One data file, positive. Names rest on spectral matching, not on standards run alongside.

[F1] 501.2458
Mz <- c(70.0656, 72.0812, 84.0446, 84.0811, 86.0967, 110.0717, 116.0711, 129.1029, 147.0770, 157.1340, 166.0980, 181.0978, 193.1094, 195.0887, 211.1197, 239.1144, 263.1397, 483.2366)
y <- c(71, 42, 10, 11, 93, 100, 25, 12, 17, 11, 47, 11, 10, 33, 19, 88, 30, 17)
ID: C24H33N6O6+; most likely C24H32N6O6 as [M+H]+. No structure assigned. Confidence 0.98. Eluted at 1.8 min.
Possible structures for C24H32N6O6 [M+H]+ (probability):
- 21% CC(O)C(NC(=O)C(N)Cc1cnc[nH]1)C(=O)N1CCCC1C(=O)NC(Cc1ccccc1)C(=O)O (in silico)
- 79% none of these
Peaks:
- 70.0656 C4H8N+
- 72.0812 C4H10N+
- 84.0446 C4H6NO+
- 84.0811 C5H10N+
- 86.0967 C5H12N+
- 110.0717 C5H8N3+
- 116.0711 C5H10NO2+
- 129.1029 C6H13N2O+
- 147.0770 C5H11N2O3+
- 157.1340 C8H17N2O+
- 166.0980 C8H12N3O+
- 181.0978 C9H13N2O2+
- 193.1094 C9H13N4O+
- 195.0887 C8H11N4O2+
- 211.1197 C9H15N4O2+
- 239.1144 C10H15N4O3+
- 263.1397 C14H19N2O3+
- 483.2366 C24H31N6O5+

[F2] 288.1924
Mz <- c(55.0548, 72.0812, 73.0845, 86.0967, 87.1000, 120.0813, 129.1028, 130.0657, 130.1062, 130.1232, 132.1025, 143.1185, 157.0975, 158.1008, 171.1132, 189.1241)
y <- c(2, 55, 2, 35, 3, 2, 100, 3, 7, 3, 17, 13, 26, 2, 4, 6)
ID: C13H26N3O4+; most likely C13H25N3O4 as [M+H]+. No structure assigned. Class: Carboxylic acids and derivatives. Confidence 0.99. Eluted at 1.8 min.
Possible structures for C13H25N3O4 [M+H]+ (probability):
- 32% Gly-Val-Leu, CC(C)CC(NC(=O)C(NC(=O)CN)C(C)C)C(=O)O
- 7% Gly-Val-Ile, CCC(C)C(NC(=O)C(NC(=O)CN)C(C)C)C(=O)O
- 61% none of these
Peaks:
- 72.0812 C4H10N+
- 86.0967 C5H12N+
- 129.1028 C6H13N2O+
- 132.1025 C6H14NO2+
- 143.1185 C7H15N2O+
- 157.0975 C7H13N2O2+
- 189.1241 C8H17N2O3+

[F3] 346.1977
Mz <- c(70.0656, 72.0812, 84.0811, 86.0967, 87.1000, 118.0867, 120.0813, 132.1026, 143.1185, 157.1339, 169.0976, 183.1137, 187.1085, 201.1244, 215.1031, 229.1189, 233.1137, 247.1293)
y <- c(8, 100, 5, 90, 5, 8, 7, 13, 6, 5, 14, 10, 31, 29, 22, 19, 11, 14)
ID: C15H28N3O6+; most likely C15H27N3O6 as [M+H]+. No structure assigned. Confidence 0.98. Eluted at 1.9 min.
Possible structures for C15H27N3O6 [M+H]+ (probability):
- 9% Val-Asp-Ile, CCC(C)C(NC(=O)C(CC(=O)O)NC(=O)C(N)C(C)C)C(=O)O
- 7% Val-Asp-Leu, CC(C)CC(NC(=O)C(CC(=O)O)NC(=O)C(N)C(C)C)C(=O)O
- 84% none of these
Peaks:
- 70.0656 C4H8N+
- 72.0812 C4H10N+
- 84.0811 C5H10N+
- 86.0967 C5H12N+
- 118.0867 C5H12NO2+
- 120.0813 C8H10N+
- 132.1026 C6H14NO2+
- 143.1185 C7H15N2O+
- 157.1339 C8H17N2O+
- 169.0976 C8H13N2O2+
- 183.1137 C9H15N2O2+
- 187.1085 C8H15N2O3+
- 201.1244 C9H17N2O3+
- 215.1031 C9H15N2O4+
- 229.1189 C10H17N2O4+
- 233.1137 C9H17N2O5+
- 247.1293 C10H19N2O5+

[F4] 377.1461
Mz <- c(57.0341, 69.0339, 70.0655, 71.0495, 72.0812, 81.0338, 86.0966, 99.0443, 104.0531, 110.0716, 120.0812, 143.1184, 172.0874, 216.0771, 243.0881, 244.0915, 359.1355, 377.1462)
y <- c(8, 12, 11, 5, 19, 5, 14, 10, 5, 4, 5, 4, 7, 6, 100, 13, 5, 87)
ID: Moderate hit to Riboflavin, Cc1cc2nc3c(=O)[nH]c(=O)nc-3n(CC(O)C(O)C(O)CO)c2cc1C; C17H20N4O6 as [M+H]+. The formula is firmer than the structure. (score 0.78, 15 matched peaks). Eluted at 2.0 min.
Peaks:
- 57.0341 C3H5O+
- 69.0339 C4H5O+
- 71.0495 C4H7O+
- 81.0338 C5H5O+
- 99.0443 C5H7O2+
- 172.0874 C10H10N3+
- 216.0771 C11H10N3O2+
- 359.1355 C17H19N4O5+
- 377.1462 C17H21N4O6+ precursor

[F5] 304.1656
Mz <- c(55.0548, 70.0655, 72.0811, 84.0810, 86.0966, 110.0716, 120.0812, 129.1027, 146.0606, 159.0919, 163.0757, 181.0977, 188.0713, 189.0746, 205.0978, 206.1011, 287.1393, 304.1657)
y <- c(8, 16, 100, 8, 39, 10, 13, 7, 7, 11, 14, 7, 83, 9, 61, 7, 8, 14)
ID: C16H21N3O3, seen as [M+H]+. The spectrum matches Val-trp, CC(C)C(N)C(=O)NC(Cc1c[nH]c2ccccc12)C(=O)O (MSI level 2). Eluted at 2.0 min.
Peaks:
- 55.0548 C4H7+
- 70.0655 C4H8N+
- 72.0811 C4H10N+ valine immonium
- 84.0810 C5H10N+
- 86.0966 C5H12N+
- 110.0716 C5H8N3+
- 120.0812 C8H10N+
- 129.1027 C6H13N2O+
- 146.0606 C9H8NO+
- 159.0919 C10H11N2+ tryptophan immonium
- 163.0757 C10H11O2+
- 188.0713 C11H10NO2+ (piece *C(Cc1c[nH]c2ccccc12)C(=O)O)
- 205.0978 C11H13N2O2+ (piece *NC(Cc1c[nH]c2ccccc12)C(=O)O)
- 287.1393 C16H19N2O3+
- 304.1657 C16H22N3O3+ precursor

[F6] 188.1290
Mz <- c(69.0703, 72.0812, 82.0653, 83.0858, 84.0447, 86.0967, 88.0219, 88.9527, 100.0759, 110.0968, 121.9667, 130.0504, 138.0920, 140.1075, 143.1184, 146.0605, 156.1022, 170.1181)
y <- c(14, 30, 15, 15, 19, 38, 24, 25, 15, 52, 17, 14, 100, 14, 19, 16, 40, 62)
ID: C9H18NO3+; most likely C9H17NO3 as [M+H]+. No structure assigned. Confidence 0.90. Eluted at 2.1 min.
Peaks:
- 69.0703 C5H9+
- 72.0812 C4H10N+
- 82.0653 C5H8N+
- 83.0858 C6H11+
- 84.0447 C4H6NO+
- 86.0967 C5H12N+
- 100.0759 C5H10NO+
- 110.0968 C7H12N+
- 130.0504 C5H8NO3+
- 138.0920 C8H12NO+
- 140.1075 C8H14NO+
- 156.1022 C8H14NO2+
- 170.1181 C9H16NO2+

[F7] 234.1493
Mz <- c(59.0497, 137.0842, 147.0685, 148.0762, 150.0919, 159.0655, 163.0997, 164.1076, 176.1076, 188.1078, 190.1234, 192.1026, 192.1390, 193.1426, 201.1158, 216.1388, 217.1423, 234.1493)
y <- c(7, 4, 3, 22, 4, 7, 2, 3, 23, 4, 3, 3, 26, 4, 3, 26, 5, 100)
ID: Ion formula C14H20NO2+; adduct and structure open. Confidence 0.97. Eluted at 2.3 min.
Peaks:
- 59.0497 C3H7O+
- 137.0842 C8H11NO+•
- 148.0762 C9H10NO+
- 150.0919 C9H12NO+
- 164.1076 C10H14NO+
- 176.1076 C11H14NO+
- 188.1078 C12H14NO+
- 190.1234 C12H16NO+
- 192.1026 C11H14NO2+
- 192.1390 C12H18NO+
- 201.1158 C13H15NO+•
- 216.1388 C14H18NO+
- 234.1493 C14H20NO2+ precursor

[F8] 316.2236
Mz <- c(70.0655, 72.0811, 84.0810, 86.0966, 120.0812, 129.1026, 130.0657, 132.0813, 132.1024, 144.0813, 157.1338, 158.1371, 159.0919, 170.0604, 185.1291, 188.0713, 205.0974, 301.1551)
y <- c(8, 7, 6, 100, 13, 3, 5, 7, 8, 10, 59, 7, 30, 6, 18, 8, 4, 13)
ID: C15H30N3O4+; most likely C15H29N3O4 as [M+H]+. No structure assigned. Confidence 0.91. Eluted at 2.4 min.
Peaks:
- 70.0655 C4H8N+
- 72.0811 C4H10N+
- 84.0810 C5H10N+
- 86.0966 C5H12N+
- 120.0812 C8H10N+
- 130.0657 C9H8N+
- 132.0813 C9H10N+
- 132.1024 C6H14NO2+
- 144.0813 C10H10N+
- 157.1338 C8H17N2O+
- 159.0919 C10H11N2+
- 170.0604 C11H8NO+
- 185.1291 C9H17N2O2+

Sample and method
Species: Mus musculus
Mass spectrometer: Q-Exactive
Material: feces
Genotype: Apoe knockout
Project: ApoEKO IHC mousegut
Accession: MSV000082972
